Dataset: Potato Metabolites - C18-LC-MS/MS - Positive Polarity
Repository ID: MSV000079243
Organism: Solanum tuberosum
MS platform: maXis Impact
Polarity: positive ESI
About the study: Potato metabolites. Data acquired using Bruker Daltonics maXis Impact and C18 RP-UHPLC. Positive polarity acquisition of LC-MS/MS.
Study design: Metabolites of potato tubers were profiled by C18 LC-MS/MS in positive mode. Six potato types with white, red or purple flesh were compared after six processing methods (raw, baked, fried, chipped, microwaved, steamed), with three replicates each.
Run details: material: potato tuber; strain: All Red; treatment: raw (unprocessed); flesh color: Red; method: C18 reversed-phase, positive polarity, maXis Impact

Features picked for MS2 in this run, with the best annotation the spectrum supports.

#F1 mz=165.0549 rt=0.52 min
124.074 4
124.048 6
123.044 30 C7H7O2+ (loss of C2H2O)
120.054 20
119.049 41 C8H7O+ (loss of CH2O2)
118.042 4
109.066 4
107.051 5
103.055 17 C8H7+ (loss of CH2O3)
101.040 5
96.055 13
95.050 100 C6H7O+ (loss of C3H2O2)
94.954 4
94.040 5
92.059 8
91.082 5
91.055 38 C7H7+ (loss of C2H2O3)
77.041 14
Interpretation: Ion formula C9H9O3+; adduct and structure open.

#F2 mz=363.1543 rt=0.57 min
183.083 5
182.081 59 C9H12NO3+
166.058 7
165.055 71 C9H9O3+
152.057 7
147.044 17 C9H7O2+
137.079 8
136.076 100 C8H10NO+
135.030 2
123.044 32 C7H7O2+
121.065 3
119.049 15 C8H7O+
95.050 3
91.055 4
Interpretation: Ion formula C18H23N2O6+; adduct and structure open.

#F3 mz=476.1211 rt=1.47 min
338.111 4
337.097 6
328.027 5 C16H10NO5S+
282.047 5 C8H12NO10+
235.004 4
225.044 4 C7H13O6S+
206.982 4
164.042 16
163.039 100 C9H7O3+
145.028 8 C9H5O2+
139.039 18 C7H7O3+
137.060 7 C8H9O2+
135.044 8 C8H7O2+
129.078 4
121.030 5 C4H9O2S+
117.037 10 C5H9OS+
111.046 6
105.070 4 C8H9+
Interpretation: Ion formula C19H26NO11S+; adduct and structure open.

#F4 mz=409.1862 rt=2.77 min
206.101 2
205.096 15 C11H13N2O2+
189.073 12
188.071 100 C11H10NO2+
170.060 3
159.091 6 C10H11N2+
147.063 3
146.060 24 C9H8NO+
144.081 5 C10H10N+
132.081 3
118.065 2
Interpretation: Ion formula C22H25N4O4+; adduct and structure open.
Structure candidates for C11H12N2O2 [2M+H]+, most likely first: Tryptophan, NC(Cc1c[nH]c2ccccc12)C(=O)O, p=0.30; other, p=0.70

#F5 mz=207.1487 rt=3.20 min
190.123 25 C12H16NO+ (loss of NH3)
159.089 17
148.869 10
147.069 11
146.061 13
144.080 32 C10H10N+ (loss of C2H9NO)
143.072 22 C10H9N+•
142.064 19
132.081 21 C9H10N+ (loss of C3H9NO)
131.077 10
130.064 17 C9H8N+ (loss of C3H11NO)
118.064 54 C8H8N+ (loss of C4H11NO)
117.058 16 C8H7N+•
116.057 11
115.055 34 C9H7+ (loss of C3H12N2O)
98.977 12
92.058 18
91.055 100 C7H7+
Interpretation: Ion C12H19N2O+, likely [M+H]+ of C12H18N2O; structure open.

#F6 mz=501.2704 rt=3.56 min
387.456 5
353.133 5
345.019 6
266.011 7
252.142 18
251.139 100 C13H19N2O3+
235.107 6 C12H15N2O3+
234.112 39 C13H16NO3+
223.903 6
208.964 5
203.065 6 C7H11N2O5+
164.041 19
163.038 94 C9H7O3+
155.983 5
145.031 8
116.068 5
115.083 5
89.110 18
Interpretation: Ion formula C26H37N4O6+; adduct and structure open. Likely class: Cinnamic acids and derivatives.

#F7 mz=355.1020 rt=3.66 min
164.042 8
163.039 100 C9H7O3+
145.028 23 C9H5O2+
135.043 25 C8H7O2+
117.033 8 C8H5O+
89.040 2
Interpretation: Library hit: Chlorogenic Acid; C16H18O9; [M+H]+; O=C(C=Cc1ccc(O)c(O)c1)OC1CC(O)(C(=O)O)CC(O)C1O. Alternative with the same formula: Cryptochlorogenic acid (O=C(C=Cc1ccc(O)c(O)c1)OC1C(O)CC(O)(C(=O)O)CC1O). (Organic oxygen compounds > Organooxygen compounds)

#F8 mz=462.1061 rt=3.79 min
462.104 5 precursor
444.095 3
288.053 7 C11H14NO6S+
271.046 3
270.043 12 C11H12NO5S+
229.035 6
228.032 51 C9H10NO4S+
206.083 2
189.055 3
184.989 2
165.053 7
164.071 5 C9H10NO2+
164.042 10
163.039 100 C9H7O3+
162.030 4
110.027 7 C2H8NO2S+
108.012 2
105.997 4
Interpretation: Ion C18H24NO11S+, likely [M+H]+ of C18H23NO11S; structure open.

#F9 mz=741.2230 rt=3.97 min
741.221 5 precursor
580.171 5
579.171 14 C27H31O14+
434.114 3
433.112 10 C21H21O10+
273.065 2
272.062 17
271.060 100 C15H11O5+
Interpretation: Ion formula C33H41O19+; adduct and structure open.
Structure candidates, most likely first: Pelargonidin 3-robinobioside-5-glucoside, CC1OC(OCC2OC(Oc3cc4c(OC5OC(CO)C(O)C(O)C5O)cc(O)cc4[o+]c3-c3ccc(O)cc3)C(O)C(O)C2O)C(O)C(O)C1O as [M]+, p=0.15; CC1OC(OC2C(Oc3cc(O)c4c(=O)cc(-c5ccc(OC6OC(CO)C(O)C(O)C6O)cc5)oc4c3)OC(CO)C(O)C2O)C(O)C(O)C1O as [M+H]+, p=0.06; CC1OC(OCC2OC(Oc3cc4c(O)cc(OC5OC(CO)C(O)C(O)C5O)cc4[o+]c3-c3ccc(O)cc3)C(O)C(O)C2O)C(O)C(O)C1O as [M]+, p=0.03; other, p=0.76

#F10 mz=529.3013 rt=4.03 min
529.301 23 precursor
511.294 3
294.188 15
293.185 86 C16H25N2O3+
292.172 15
291.169 65 C16H23N2O3+
224.115 4
223.115 14
222.112 100 C12H16NO3+
221.099 14
220.096 98 C12H14NO3+
219.103 2
165.052 12 C7H7N3O2+•
164.041 4
163.039 28 C9H7O3+
129.139 10 C7H17N2+
123.044 7 C7H7O2+
112.112 5 C7H14N+
Interpretation: Ion C28H41N4O6+, likely [M+H]+ of C28H40N4O6; structure open.

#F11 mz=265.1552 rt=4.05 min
178.058 8
177.055 93 C10H9O3+ feruloyl acylium
150.063 2
149.060 22 C9H9O2+
146.031 10
145.029 100 C9H5O2+
134.036 4
118.037 2
117.034 35 C8H5O+
89.040 5
Interpretation: [M+H]+ of Feruloylputrescine (C14H20N2O3); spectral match. c1cc(O)c(OC)cc1C=CC(=O)NCCCCN Regioisomers cannot be ruled out by MS2. (Phenylpropanoids and polyketides > Cinnamic acids and derivatives)

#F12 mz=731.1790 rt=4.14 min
379.090 5
378.086 22
377.083 100
359.073 3
215.054 2
185.021 3
164.042 7
163.038 18 C9H7O3+
Interpretation: Ion formula C32H36NaO18+; adduct and structure open. Likely class: Organooxygen compounds.

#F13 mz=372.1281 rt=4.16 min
165.043 2
164.042 7
163.039 100 C9H7O3+
146.031 2
145.029 11 C9H5O2+
135.044 11 C8H7O2+
117.034 4
Interpretation: Ion C16H22NO9+, likely [M+NH4]+ of C16H18O9; structure open. Likely class: Cinnamic acids and derivatives.
Structure candidates for C16H18O9 [M+NH4]+, most likely first: Chlorogenic Acid, O=C(C=Cc1ccc(O)c(O)c1)OC1CC(O)(C(=O)O)CC(O)C1O, p=0.10; other, p=0.90

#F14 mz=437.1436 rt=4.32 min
275.091 30 C15H15O5+
257.079 6 C15H13O4+
233.078 7
203.025 4
192.072 3
191.071 21 C11H11O3+
181.052 3
173.060 6 C11H9O2+
169.049 5 C8H9O4+
163.076 5 C10H11O2+
163.037 4
150.060 5
149.060 38 C9H9O2+
145.063 8 C10H9O+
140.042 12
139.039 100 C7H7O3+
127.038 4
107.050 28 C7H7O+
Interpretation: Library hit: OCC1OC(Oc2cc(O)c3c(c2)OC(c2ccc(O)cc2)C(O)C3)C(O)C(O)C1O; C21H24O10; [M+H]+. A positional isomer or stereoisomer could give the same spectrum.

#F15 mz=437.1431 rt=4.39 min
276.093 3
275.091 24 C15H15O5+
257.080 3 C15H13O4+
233.080 5 C13H13O4+
192.073 4
191.070 19 C11H11O3+
173.058 4 C11H9O2+
169.049 3 C8H9O4+
163.037 3
161.061 3
151.038 3 C8H7O3+
150.064 2
149.059 22 C9H9O2+
145.066 7
140.042 5
139.039 100 C7H7O3+
121.064 3 C8H9O+
107.050 18 C7H7O+
Interpretation: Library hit: OCC1OC(Oc2cc(O)c3c(c2)OC(c2ccc(O)cc2)C(O)C3)C(O)C(O)C1O; C21H24O10; [M+H]+. Isomers are not excluded.

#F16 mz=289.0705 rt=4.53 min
271.059 24 C15H11O5+ (loss of H2O)
253.049 3
244.067 6
243.064 27 C14H11O4+ (loss of CH2O2)
225.054 3
216.072 19
215.070 100 C13H11O3+ (loss of C2H2O3)
197.059 13 C13H9O2+ (loss of C2H4O4)
187.076 5 C12H11O2+
169.064 6 C12H9O+
153.017 21 C7H5O4+
150.029 4
149.024 52 C8H5O3+
147.079 5
145.061 3
141.070 3
121.028 7 C7H5O2+
107.051 11
Interpretation: Ion formula C15H13O6+; adduct and structure open.

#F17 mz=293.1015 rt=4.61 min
148.047 10
147.044 100 C9H7O2+
120.053 4
119.049 52 C8H7O+
111.043 2
91.056 7
Interpretation: Ion formula C15H17O6+; adduct and structure open. Likely class: Cinnamic acids and derivatives.

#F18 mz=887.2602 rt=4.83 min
887.258 9 precursor
884.500 3
727.212 2
726.210 7
725.206 27 C36H37O16+
434.118 3
433.111 17 C21H21O10+
273.063 3
272.063 20
271.059 100 C15H11O5+
147.043 2 C9H7O2+
Interpretation: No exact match. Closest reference: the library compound, COc1cc(-c2[o+]c3cccc(OC4OC(CO)C(O)C(O)C4O)c3cc2OC2OC(COC3OC(C)C(OC(=O)C=Cc4ccc(O)cc4)C(O)C3O)C(O)C(O)C2O)cc(O)c1O ([M]+ 917.2710), shifted by -30.0106 (-CH2O). That gives C42H47O21+.

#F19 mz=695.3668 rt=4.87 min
695.366 100 precursor
678.339 1
532.319 1
531.318 3
513.307 2
474.259 2 C25H36N3O6+
457.234 3
294.189 3
293.186 20 C16H25N2O3+
236.128 1
223.115 6
222.113 48 C12H16NO3+
221.128 2 C12H17N2O2+
165.054 1
Interpretation: Ion C37H51N4O9+, likely [M+H]+ of C37H50N4O9; structure open. Likely class: Phenols.
Structure candidates for C37H50N4O9 [M+H]+, most likely first: NCCCN(CCCCN(CCCNC(=O)CCc1ccc(O)c(O)c1)C(=O)CCc1ccc(O)c(O)c1)C(=O)CCc1ccc(O)c(O)c1, p=0.19; O=C(CCc1ccc(O)c(O)c1)NCCCNCCCCN(CCCNC(=O)CCc1ccc(O)c(O)c1)C(=O)CCc1ccc(O)c(O)c1 (in silico), p=0.19; other, p=0.62

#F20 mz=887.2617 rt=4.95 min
887.260 7 precursor
726.210 5
725.206 16 C36H37O16+
434.115 3
433.113 12 C21H21O10+
273.065 2
272.063 14
271.061 100 C15H11O5+
Interpretation: Ion C42H47O21+, likely [M]+ of C42H47O21; structure open.
Structure candidates for C42H47O21 [M]+, most likely first: Pelargonidin 3-(4'''-p-coumarylrutinoside)-5-glucoside, CC1OC(OCC2OC(Oc3cc4c(OC5OC(CO)C(O)C(O)C5O)cc(O)cc4[o+]c3-c3ccc(O)cc3)C(O)C(O)C2O)C(O)C(O)C1OC(=O)C=Cc1ccc(O)cc1, p=0.46; other, p=0.54

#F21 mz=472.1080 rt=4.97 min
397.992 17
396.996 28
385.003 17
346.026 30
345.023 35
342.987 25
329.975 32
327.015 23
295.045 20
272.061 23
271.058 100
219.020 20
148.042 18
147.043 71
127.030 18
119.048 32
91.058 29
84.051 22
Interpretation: No annotation.

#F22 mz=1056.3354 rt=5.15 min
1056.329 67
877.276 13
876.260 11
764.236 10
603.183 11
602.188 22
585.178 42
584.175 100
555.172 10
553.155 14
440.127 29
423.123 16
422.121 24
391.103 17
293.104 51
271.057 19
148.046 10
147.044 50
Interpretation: No annotation.

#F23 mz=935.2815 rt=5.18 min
917.267 4
755.219 6 C37H39O17+
433.109 14
381.095 4
331.079 4 C17H15O7+
324.114 12
323.111 85 C16H19O7+
313.068 5 C17H13O6+
290.073 18
289.070 99 C15H13O6+
287.090 9 C16H15O5+
272.063 9
271.060 53 C15H11O5+
243.100 8 C15H15O3+
178.058 10
177.055 100 C10H9O3+
145.029 6 C9H5O2+
121.028 41 C7H5O2+
Interpretation: Ion C43H51O23+, likely [M+H]+ of C43H50O23; structure open.
Structure candidates for C43H50O23 [M+H]+, most likely first: COc1cc(C=CC(=O)OC2C(C)OC(OCC3OC(OC4=C(c5ccc(O)c(O)c5)OC5=CC(O)C=C(OC6OC(CO)C(O)C(O)C6O)C5=C4)C(O)C(O)C3O)C(O)C2O)ccc1O (in silico), p=0.16; other, p=0.84

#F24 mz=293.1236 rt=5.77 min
239.088 16
201.078 14
171.064 30 C8H11O4+
153.055 64 C8H9O3+
147.064 21 C6H11O4+
129.055 42 C6H9O3+
127.040 20 C6H7O3+
125.060 15 C7H9O2+
123.044 16 C7H7O2+
117.057 19
112.046 13
111.044 100 C6H7O2+
99.045 21
97.067 14
95.049 17 C6H7O+
85.030 69
83.051 17
81.035 12
Interpretation: Ion formula C12H21O8+; adduct and structure open.

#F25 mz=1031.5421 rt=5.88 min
1031.541 69 precursor
870.494 34 C45H74O16+•
869.488 74 C45H73O16+
725.374 17
416.322 19
415.319 46 C27H43O3+
397.310 18 C27H41O2+
293.122 16 C12H21O8+
275.112 13 C12H19O7+
272.209 17
271.205 62 C19H27O+
254.197 16
253.195 100 C19H25+
167.106 25 C10H15O2+
147.065 60 C6H11O4+
129.054 54 C6H9O3+
115.075 15 C6H11O2+
85.030 17
Interpretation: Ion formula C51H83O21+; adduct and structure open. Likely class: Steroids and steroid derivatives.

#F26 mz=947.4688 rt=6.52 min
326.119 9
325.111 57 C12H21O10+
289.089 14 C12H17O8+
282.253 15
281.245 28 C18H33O2+
263.238 29 C18H31O+
245.226 21 C18H29+
163.092 11
163.059 100 C6H11O5+
161.126 12
147.116 9 C11H15+
146.050 15
145.049 60 C6H9O4+
127.039 17 C6H7O3+
109.027 10
97.028 14 C5H5O2+
95.086 10 C7H11+
85.028 23 C4H5O2+
Interpretation: Ion C42H75O23+, likely [M+H]+ of C42H74O23; structure open.
Structure candidates for C42H74O23 [M+H]+, most likely first: CC(CCCCCCC=CCCCCCCCC(=O)OC1OC(CO)C(O)C(O)C1OC1OC(CO)C(O)C(O)C1O)OC1OC(CO)C(O)C(O)C1OC1OC(CO)C(O)C(O)C1O, p=0.19; other, p=0.81

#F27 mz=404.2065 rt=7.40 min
203.022 3
185.012 5
166.038 5
147.068 3
144.026 5
129.055 13 C6H9O3+
124.990 4
122.068 5
121.064 82 C8H9O+
120.059 3
119.048 7 C8H7O+
111.043 11 C6H7O2+
106.074 11
105.071 100 C8H9+
99.044 3
93.071 13 C7H9+
91.055 6 C7H7+
83.049 5 C5H7O+
Interpretation: Ion C22H30NO6+, likely [M+NH4]+ of C22H26O6; structure open.
Structure candidates for C22H26O6 [M+NH4]+, most likely first: Cc1ccc(C2OC3COC(c4ccc(C)cc4)OC3C(C(O)CO)O2)cc1, p=0.47; Cc1ccc(C2OCC(C(O)C(O)C3COC(c4ccc(C)cc4)O3)O2)cc1, p=0.09; Cc1ccccc1C1OC2COC(c3ccccc3C)OC2C(C(O)CO)O1, p=0.04; Cc1ccc(C2OCC(C3OC(c4ccc(C)cc4)OC3C(O)CO)O2)cc1, p=0.03; other, p=0.37

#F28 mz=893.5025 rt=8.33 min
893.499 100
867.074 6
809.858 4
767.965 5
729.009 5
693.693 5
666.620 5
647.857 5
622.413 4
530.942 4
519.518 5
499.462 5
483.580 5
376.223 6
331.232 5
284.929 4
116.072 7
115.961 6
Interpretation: No annotation.

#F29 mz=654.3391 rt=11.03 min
639.322 5
638.312 23
638.079 3
637.309 64 C37H39F2N6O2+ (loss of NH3)
583.264 4 C33H33F2N6O2+ (loss of C4H9N)
582.251 28
581.248 100 C33H31F2N6O2+ (loss of C4H11N)
526.188 10 C29H24F2N6O2+•
525.186 18 C29H23F2N6O2+
469.122 4
394.082 3
393.090 12
338.028 3
337.026 7
204.082 3
163.018 4
159.087 3
126.061 5
Interpretation: Formula only (level 4): ion C37H42F2N7O2+; adduct uncertain.
